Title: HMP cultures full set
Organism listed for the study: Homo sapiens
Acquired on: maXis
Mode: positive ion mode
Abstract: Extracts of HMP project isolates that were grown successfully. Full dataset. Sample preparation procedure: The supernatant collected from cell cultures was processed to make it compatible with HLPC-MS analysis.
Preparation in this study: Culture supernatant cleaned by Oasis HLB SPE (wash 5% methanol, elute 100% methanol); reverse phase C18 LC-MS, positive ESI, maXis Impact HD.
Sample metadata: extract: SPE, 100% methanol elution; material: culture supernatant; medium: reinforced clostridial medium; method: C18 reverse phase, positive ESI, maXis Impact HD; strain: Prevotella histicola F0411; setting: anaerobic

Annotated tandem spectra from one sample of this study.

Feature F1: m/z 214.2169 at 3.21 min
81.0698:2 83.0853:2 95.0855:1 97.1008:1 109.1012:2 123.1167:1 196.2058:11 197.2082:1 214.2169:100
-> Ion C13H28NO+, likely [M+H]+ of C13H27NO; structure open.

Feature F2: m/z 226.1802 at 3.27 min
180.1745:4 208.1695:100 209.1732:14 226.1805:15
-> Composition C13H24NO2+; not identified further.

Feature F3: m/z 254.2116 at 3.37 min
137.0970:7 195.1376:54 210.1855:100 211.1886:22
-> Composition C15H28NO2+; not identified further.

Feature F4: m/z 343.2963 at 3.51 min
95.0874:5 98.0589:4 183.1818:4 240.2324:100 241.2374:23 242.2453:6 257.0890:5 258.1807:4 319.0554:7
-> Composition C19H39N2O3+; not identified further. Likely class: Carboxylic acids and derivatives.

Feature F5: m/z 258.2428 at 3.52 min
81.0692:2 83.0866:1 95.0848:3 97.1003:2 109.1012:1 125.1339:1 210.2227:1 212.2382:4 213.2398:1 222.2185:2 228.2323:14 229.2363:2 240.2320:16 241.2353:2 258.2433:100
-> Ion C15H32NO2+, likely [M+H]+ of C15H31NO2; structure open.

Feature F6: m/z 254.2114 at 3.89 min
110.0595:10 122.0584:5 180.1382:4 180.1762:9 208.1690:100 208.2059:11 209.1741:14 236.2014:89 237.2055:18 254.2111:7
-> Composition C15H28NO2+; not identified further.

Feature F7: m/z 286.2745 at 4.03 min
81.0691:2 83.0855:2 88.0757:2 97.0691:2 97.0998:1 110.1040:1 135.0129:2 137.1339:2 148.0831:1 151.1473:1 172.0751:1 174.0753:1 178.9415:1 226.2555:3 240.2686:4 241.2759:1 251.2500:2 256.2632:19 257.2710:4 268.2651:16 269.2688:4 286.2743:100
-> Ion C17H36NO2+, likely [M+H]+ of C17H35NO2; structure open.
Structure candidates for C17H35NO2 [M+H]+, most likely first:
3-dehydro-15-methylhexadecasphinganine, CC(C)CCCCCCCCCCCC(=O)C(N)CO, p=0.15
none of these, p=0.85

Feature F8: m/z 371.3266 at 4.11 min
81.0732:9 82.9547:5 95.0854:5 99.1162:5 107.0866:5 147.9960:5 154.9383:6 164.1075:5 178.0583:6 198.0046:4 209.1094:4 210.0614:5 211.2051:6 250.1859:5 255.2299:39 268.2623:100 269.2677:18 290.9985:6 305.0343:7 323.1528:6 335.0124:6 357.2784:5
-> Composition C21H43N2O3+; not identified further.

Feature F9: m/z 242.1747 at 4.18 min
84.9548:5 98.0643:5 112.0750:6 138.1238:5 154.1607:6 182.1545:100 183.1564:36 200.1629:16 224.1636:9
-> Composition C13H24NO3+; not identified further.

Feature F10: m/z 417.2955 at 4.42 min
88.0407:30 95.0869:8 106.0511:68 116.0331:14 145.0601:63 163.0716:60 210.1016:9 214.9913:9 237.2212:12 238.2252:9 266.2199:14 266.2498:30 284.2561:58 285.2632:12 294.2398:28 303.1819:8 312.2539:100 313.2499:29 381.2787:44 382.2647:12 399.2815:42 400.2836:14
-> Ion C21H41N2O6+, likely [M+H]+ of C21H40N2O6; structure open. Likely class: Carboxylic acids and derivatives.
Structure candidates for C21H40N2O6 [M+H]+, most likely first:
CCCCCCCCCCCCCC(O)CC(=O)NCC(=O)NC(CO)C(=O)O (in silico), p=0.20
CC(C)CCCCCCCCCCC(O)CC(=O)NCC(=O)NC(CO)C(=O)O (in silico), p=0.04
none of these, p=0.76
